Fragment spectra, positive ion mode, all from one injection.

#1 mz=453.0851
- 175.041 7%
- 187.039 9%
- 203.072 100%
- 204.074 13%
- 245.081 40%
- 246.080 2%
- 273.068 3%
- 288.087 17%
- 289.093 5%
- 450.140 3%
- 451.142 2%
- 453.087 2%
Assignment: No annotation. It comes off at 3.5 min.

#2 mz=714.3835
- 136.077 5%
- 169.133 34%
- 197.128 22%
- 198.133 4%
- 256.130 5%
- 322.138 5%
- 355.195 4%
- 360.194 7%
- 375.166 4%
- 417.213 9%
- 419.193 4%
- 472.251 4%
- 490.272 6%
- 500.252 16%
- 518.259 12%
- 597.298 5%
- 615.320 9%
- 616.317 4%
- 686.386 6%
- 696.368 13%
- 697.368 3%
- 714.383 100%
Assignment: Ion C35H52N7O9+, likely [M+H]+ of C35H51N7O9; structure open. Class: Carboxylic acids and derivatives. It comes off at 3.6 min.
Structure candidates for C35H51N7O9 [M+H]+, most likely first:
- CC(C)C1NC(=O)C2CCCN2C(=O)C(C(C)C)NC(=O)C2CCCN2C(=O)C(C(C)O)NC(=O)CNC(=O)C(Cc2ccc(O)cc2)NC1=O (in silico): 0.21
- something else: 0.79
Fragment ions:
- 197.128: C10H17N2O2+
- 419.193: C20H27N4O6+
- 500.252: C25H34N5O6+
- 518.259: C20H36N7O9+
- 597.298: C34H39N5O5+•
- 615.320: C33H41N7O5+•
- 686.386: C34H52N7O8+ (loss of CO)
- 714.383: C35H52N7O9+ (precursor)

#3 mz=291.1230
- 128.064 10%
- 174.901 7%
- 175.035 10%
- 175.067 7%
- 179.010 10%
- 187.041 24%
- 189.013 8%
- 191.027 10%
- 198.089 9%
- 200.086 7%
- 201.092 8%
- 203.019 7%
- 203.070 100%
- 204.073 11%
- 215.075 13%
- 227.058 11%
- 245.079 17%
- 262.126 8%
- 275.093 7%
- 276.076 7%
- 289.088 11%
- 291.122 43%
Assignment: Ion C16H19O5+, likely [M+H]+ of C16H18O5; structure open. It comes off at 4.0 min.
Structure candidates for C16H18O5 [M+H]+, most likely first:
- CCOC1c2c(ccc3ccc(=O)oc23)OC(C)(C)C1O: 0.44
- something else: 0.56
Fragment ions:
- 203.070: C12H11O3+ (loss of C4H8O2)
- 275.093: C15H15O5+ (loss of CH4)
- 291.122: C16H19O5+ (precursor)

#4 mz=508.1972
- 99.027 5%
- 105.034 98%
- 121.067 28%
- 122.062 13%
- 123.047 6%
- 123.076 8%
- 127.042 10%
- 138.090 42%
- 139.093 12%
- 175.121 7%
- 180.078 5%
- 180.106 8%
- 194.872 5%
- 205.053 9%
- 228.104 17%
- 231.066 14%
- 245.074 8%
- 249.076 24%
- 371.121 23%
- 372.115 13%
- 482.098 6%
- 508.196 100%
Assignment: No confident match or formula. It comes off at 4.1 min.

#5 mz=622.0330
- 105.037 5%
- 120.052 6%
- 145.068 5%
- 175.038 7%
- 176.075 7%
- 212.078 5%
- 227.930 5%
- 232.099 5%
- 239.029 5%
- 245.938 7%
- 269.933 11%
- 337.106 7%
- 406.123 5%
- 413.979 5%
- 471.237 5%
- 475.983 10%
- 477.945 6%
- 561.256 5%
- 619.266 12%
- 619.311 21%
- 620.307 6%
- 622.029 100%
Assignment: No confident match or formula. It comes off at 4.2 min.

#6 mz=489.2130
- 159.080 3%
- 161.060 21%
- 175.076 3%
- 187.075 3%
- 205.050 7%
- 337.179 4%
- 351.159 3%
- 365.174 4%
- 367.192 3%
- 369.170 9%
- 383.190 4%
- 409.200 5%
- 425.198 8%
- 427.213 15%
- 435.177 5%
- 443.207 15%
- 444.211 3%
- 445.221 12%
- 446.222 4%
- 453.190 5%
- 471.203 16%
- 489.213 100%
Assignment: Ion C26H33O9+, likely [M+H]+ of C26H32O9; structure open. It comes off at 4.3 min.
Fragment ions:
- 159.080: C11H11O+
- 161.060: C10H9O2+
- 175.076: C11H11O2+
- 187.075: C12H11O2+
- 205.050: C11H9O4+
- 351.159: C22H23O4+
- 365.174: C23H25O4+
- 367.192: C23H27O4+
- 369.170: C22H25O5+
- 409.200: C25H29O5+ (loss of CH4O4)
- 425.198: C25H29O6+ (loss of CH2O2 + H2O)
- 427.213: C25H31O6+ (loss of CH2O3)
- 443.207: C25H31O7+ (loss of CH2O2)
- 445.221: C25H33O7+ (loss of CO2)
- 453.190: C26H29O7+ (loss of 2 H2O)
- 471.203: C26H31O8+ (loss of H2O)
- 489.213: C26H33O9+ (precursor)

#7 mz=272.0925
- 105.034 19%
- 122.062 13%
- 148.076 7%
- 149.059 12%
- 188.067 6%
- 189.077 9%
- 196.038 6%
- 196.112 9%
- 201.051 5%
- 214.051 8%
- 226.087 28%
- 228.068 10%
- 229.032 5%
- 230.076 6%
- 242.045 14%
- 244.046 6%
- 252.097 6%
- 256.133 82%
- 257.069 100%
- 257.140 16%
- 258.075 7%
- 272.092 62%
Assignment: Ion formula C15H14NO4+; adduct and structure open. It comes off at 4.4 min.
Fragment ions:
- 105.034: C7H5O+
- 148.076: C9H10NO+
- 149.059: C9H9O2+
- 214.051: C12H8NO3+ (loss of C3H6O)
- 226.087: C14H12NO2+ (loss of CH2O2)
- 242.045: C13H8NO4+ (loss of C2H6)
- 257.069: C14H11NO4+•
- 272.092: C15H14NO4+ (precursor)

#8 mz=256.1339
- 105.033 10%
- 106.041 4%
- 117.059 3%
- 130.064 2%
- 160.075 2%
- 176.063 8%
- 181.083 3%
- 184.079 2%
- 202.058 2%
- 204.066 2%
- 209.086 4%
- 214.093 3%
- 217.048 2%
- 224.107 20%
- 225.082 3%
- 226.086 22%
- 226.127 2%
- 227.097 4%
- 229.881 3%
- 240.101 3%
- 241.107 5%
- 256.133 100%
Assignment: Ion formula C16H18NO2+; adduct and structure open. It comes off at 4.4 min.
Fragment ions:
- 105.033: C7H5O+
- 106.041: C7H6O+•
- 176.063: C14H8+•
- 224.107: C15H14NO+ (loss of CH4O)
- 226.086: C14H12NO2+ (loss of C2H6)
- 256.133: C16H18NO2+ (precursor)

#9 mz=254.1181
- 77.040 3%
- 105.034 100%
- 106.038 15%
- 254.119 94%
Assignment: Ion formula C16H16NO2+; adduct and structure open. It comes off at 4.5 min.
Fragment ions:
- 105.034: C7H5O+
- 254.119: C16H16NO2+ (precursor)

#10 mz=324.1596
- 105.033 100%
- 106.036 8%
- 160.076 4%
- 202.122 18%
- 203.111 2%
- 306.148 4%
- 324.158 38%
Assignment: Tentative composition C20H22NO3+. It comes off at 4.5 min.
Fragment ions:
- 105.033: C7H5O+
- 160.076: C10H10NO+
- 202.122: C13H16NO+
- 324.158: C20H22NO3+ (precursor)

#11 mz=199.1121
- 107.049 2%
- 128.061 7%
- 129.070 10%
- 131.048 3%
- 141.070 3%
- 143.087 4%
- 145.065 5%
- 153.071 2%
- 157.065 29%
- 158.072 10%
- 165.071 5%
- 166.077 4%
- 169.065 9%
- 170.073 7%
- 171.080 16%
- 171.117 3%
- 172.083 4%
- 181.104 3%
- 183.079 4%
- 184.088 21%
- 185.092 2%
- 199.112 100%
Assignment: Ion formula C14H15O+; adduct and structure open. It comes off at 4.6 min.
Fragment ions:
- 107.049: C7H7O+ (loss of C7H8)
- 128.061: C10H8+•
- 129.070: C10H9+ (loss of C4H6O)
- 141.070: C11H9+ (loss of C3H6O)
- 145.065: C10H9O+ (loss of C4H6)
- 153.071: C12H9+ (loss of C2H6O)
- 157.065: C11H9O+ (loss of C3H6)
- 158.072: C11H10O+•
- 165.071: C13H9+ (loss of CH6O)
- 169.065: C12H9O+ (loss of C2H6)
- 170.073: C12H10O+•
- 171.080: C12H11O+ (loss of C2H4)
- 171.117: C13H15+ (loss of CO)
- 184.088: C13H12O+•
- 199.112: C14H15O+ (precursor)

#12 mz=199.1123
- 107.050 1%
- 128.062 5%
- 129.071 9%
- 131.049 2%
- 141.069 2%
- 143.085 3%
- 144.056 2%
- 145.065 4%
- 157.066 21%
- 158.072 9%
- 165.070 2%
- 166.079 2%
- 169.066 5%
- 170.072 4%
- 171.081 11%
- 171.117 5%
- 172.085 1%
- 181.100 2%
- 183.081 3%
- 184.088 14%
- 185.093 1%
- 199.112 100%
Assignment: Ion formula C14H15O+; adduct and structure open. It comes off at 4.6 min.
Fragment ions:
- 107.050: C7H7O+ (loss of C7H8)
- 128.062: C10H8+•
- 129.071: C10H9+ (loss of C4H6O)
- 131.049: C9H7O+ (loss of C5H8)
- 143.085: C11H11+ (loss of C3H4O)
- 145.065: C10H9O+ (loss of C4H6)
- 157.066: C11H9O+ (loss of C3H6)
- 165.070: C13H9+ (loss of CH6O)
- 169.066: C12H9O+ (loss of C2H6)
- 170.072: C12H10O+•
- 171.081: C12H11O+ (loss of C2H4)
- 171.117: C13H15+ (loss of CO)
- 183.081: C13H11O+ (loss of CH4)
- 184.088: C13H12O+•
- 199.112: C14H15O+ (precursor)

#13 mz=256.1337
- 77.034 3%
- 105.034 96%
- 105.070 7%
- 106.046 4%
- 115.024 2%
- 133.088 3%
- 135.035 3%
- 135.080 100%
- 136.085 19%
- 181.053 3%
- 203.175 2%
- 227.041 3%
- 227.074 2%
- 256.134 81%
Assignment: Ion formula C16H18NO2+; adduct and structure open. It comes off at 4.6 min.
Fragment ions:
- 105.034: C7H5O+
- 105.070: C8H9+
- 135.080: C9H11O+
- 256.134: C16H18NO2+ (precursor)

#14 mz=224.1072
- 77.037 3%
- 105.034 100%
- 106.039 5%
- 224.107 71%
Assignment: Ion formula C15H14NO+; adduct and structure open. Possibly formed in the source. It comes off at 4.7 min.
Fragment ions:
- 105.034: C7H5O+
- 224.107: C15H14NO+ (precursor)

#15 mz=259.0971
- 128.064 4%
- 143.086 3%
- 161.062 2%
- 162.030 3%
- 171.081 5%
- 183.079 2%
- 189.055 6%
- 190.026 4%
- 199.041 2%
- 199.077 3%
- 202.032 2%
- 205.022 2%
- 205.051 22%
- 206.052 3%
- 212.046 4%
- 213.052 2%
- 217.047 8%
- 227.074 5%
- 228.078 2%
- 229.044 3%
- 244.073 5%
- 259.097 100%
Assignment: Ion formula C15H15O4+; adduct and structure open. It comes off at 4.7 min.
Structure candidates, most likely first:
- Ptaeroxylin, CC1=CCc2c(cc3oc(C)cc(=O)c3c2O)OC1 as [M+H]+: 0.07
- C=C(C)C(O)Cc1c(O)c(OC)cc2ccc(=O)oc12 as [M+H-H2O]+: 0.05
- something else: 0.88
Fragment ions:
- 143.086: C11H11+
- 171.081: C12H11O+ (loss of C3H4O3)
- 189.055: C11H9O3+ (loss of C4H6O)
- 190.026: C10H6O4+•
- 199.077: C13H11O2+ (loss of C2H4O2)
- 205.051: C11H9O4+ (loss of C4H6)
- 212.046: C13H8O3+•
- 244.073: C14H12O4+•
- 259.097: C15H15O4+ (precursor)

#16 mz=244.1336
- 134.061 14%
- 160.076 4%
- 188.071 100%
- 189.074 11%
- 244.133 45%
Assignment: Ion C15H18NO2+, likely [M+H]+ of C15H17NO2; structure open. It comes off at 4.8 min.
Structure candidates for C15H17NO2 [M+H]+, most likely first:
- Cn1c(=O)c2c(c3ccccc31)OC(C)(C)CC2: 0.20
- something else: 0.80
Fragment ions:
- 134.061: C8H8NO+
- 188.071: C11H10NO2+ (loss of C4H8)
- 244.133: C15H18NO2+ (precursor)

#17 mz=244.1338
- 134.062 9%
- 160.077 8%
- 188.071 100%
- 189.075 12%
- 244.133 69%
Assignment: Ion C15H18NO2+, likely [M+H]+ of C15H17NO2; structure open. It comes off at 4.9 min.
Structure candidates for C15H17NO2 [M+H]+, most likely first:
- Cn1c(=O)c2c(c3ccccc31)OC(C)(C)CC2: 0.20
- something else: 0.80
Fragment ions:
- 160.077: C10H10NO+ (loss of C5H8O)
- 188.071: C11H10NO2+ (loss of C4H8)
- 244.133: C15H18NO2+ (precursor)

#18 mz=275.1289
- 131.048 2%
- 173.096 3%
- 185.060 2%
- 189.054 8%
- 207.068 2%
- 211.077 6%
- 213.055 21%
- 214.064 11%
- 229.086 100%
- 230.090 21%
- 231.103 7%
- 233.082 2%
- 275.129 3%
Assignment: Ion C16H19O4+, likely [M+H]+ of C16H18O4; structure open. It comes off at 4.9 min.
Structure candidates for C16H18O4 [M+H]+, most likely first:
- CCOC(C)(C)C=Cc1cc2ccc(=O)oc2cc1O (in silico): 0.06
- CCOC(C)(C)C1Cc2cc3ccc(=O)oc3cc2O1 (in silico): 0.05
- CCOC1Cc2cc3ccc(=O)oc3cc2OC1(C)C (in silico): 0.03
- something else: 0.86
Fragment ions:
- 189.054: C11H9O3+ (loss of C5H10O)
- 213.055: C13H9O3+ (loss of C3H10O)
- 214.064: C13H10O3+•
- 229.086: C14H13O3+ (loss of C2H6O)
- 275.129: C16H19O4+ (precursor)

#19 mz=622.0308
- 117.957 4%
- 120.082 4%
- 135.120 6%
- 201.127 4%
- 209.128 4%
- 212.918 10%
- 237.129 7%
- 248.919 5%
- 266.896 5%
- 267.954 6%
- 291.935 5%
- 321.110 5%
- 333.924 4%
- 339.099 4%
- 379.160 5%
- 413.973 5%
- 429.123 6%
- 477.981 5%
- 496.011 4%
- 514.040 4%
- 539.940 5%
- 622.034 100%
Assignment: Not annotated. It comes off at 5.0 min.

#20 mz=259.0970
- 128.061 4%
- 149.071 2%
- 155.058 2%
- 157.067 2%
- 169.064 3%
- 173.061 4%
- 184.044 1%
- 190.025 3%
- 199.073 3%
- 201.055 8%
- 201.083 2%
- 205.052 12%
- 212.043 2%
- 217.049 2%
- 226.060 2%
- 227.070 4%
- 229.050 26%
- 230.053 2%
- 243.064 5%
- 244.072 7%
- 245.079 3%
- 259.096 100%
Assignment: Ion formula C15H15O4+; adduct and structure open. It comes off at 5.1 min.
Structure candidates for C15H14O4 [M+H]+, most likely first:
- Xanthoxyletin, COc1c2c(cc3oc(=O)ccc13)OC(C)(C)C=C2: 0.25
- Luvangetin, COc1c2c(cc3ccc(=O)oc13)C=CC(C)(C)O2: 0.14
- Alloxanthoxyletin, COc1cc2oc(=O)ccc2c2c1C=CC(C)(C)O2: 0.06
- 5-Methoxyseselin, COc1cc2c(c3oc(=O)ccc13)C=CC(C)(C)O2: 0.06
- 4-methoxy-8,8-dimethylpyrano[2,3-f]chromen-2-one, COc1cc(=O)oc2c3c(ccc12)OC(C)(C)C=C3: 0.04
- something else: 0.45
Fragment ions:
- 128.061: C10H8+•
- 169.064: C12H9O+ (loss of C3H6O3)
- 201.055: C12H9O3+ (loss of C3H6O)
- 227.070: C14H11O3+ (loss of CH4O)
- 229.050: C13H9O4+ (loss of C2H6)
- 259.096: C15H15O4+ (precursor)

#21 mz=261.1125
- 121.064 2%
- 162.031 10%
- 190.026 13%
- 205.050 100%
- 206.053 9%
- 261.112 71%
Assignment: Ion formula C15H17O4+; adduct and structure open. Class: Coumarins and derivatives. It comes off at 5.1 min.
Fragment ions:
- 190.026: C10H6O4+•
- 205.050: C11H9O4+ (loss of C4H8)
- 261.112: C15H17O4+ (precursor)

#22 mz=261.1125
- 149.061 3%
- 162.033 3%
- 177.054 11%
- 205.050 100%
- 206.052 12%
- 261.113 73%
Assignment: Ion C15H17O4+, likely [M+H]+ of C15H16O4; structure open. It comes off at 5.3 min.
Fragment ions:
- 177.054: C10H9O3+ (loss of C5H8O)
- 205.050: C11H9O4+ (loss of C4H8)
- 261.113: C15H17O4+ (precursor)

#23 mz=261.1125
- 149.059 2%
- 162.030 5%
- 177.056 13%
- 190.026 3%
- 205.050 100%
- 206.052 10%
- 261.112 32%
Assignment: Ion C15H17O4+, likely [M+H]+ of C15H16O4; structure open. It comes off at 5.4 min.
Fragment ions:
- 177.056: C10H9O3+ (loss of C5H8O)
- 205.050: C11H9O4+ (loss of C4H8)
- 261.112: C15H17O4+ (precursor)

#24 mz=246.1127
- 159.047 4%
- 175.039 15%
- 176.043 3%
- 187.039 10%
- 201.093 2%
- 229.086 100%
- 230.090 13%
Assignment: Ion formula C14H16NO3+; adduct and structure open. It comes off at 5.5 min.
Fragment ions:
- 175.039: C10H7O3+ (loss of C4H9N)
- 187.039: C11H7O3+ (loss of C3H9N)
- 229.086: C14H13O3+ (loss of NH3)

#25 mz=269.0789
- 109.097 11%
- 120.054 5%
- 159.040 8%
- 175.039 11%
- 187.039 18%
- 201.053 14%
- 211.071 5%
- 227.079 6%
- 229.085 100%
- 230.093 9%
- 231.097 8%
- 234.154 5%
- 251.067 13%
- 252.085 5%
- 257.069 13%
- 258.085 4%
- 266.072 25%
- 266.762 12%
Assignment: Ion C14H14NaO4+, likely [M+Na]+ of C14H14O4; structure open. It comes off at 5.5 min.
Fragment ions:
- 175.039: C10H7O3+ (loss of C4H7NaO)
- 187.039: C11H7O3+ (loss of C3H7NaO)
- 201.053: C10H10NaO3+ (loss of C4H4O)
- 229.085: C14H13O3+ (loss of HNaO)

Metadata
Sample origin: Citrus sinensis
MS platform: maXis 4G
Preparation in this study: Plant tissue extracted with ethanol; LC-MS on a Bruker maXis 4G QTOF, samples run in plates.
Material: Roots
Strain: Valencia
Hlb disease rating: 2.5
Health: Unclassified
Genotype: rootstock: Swingle
Study: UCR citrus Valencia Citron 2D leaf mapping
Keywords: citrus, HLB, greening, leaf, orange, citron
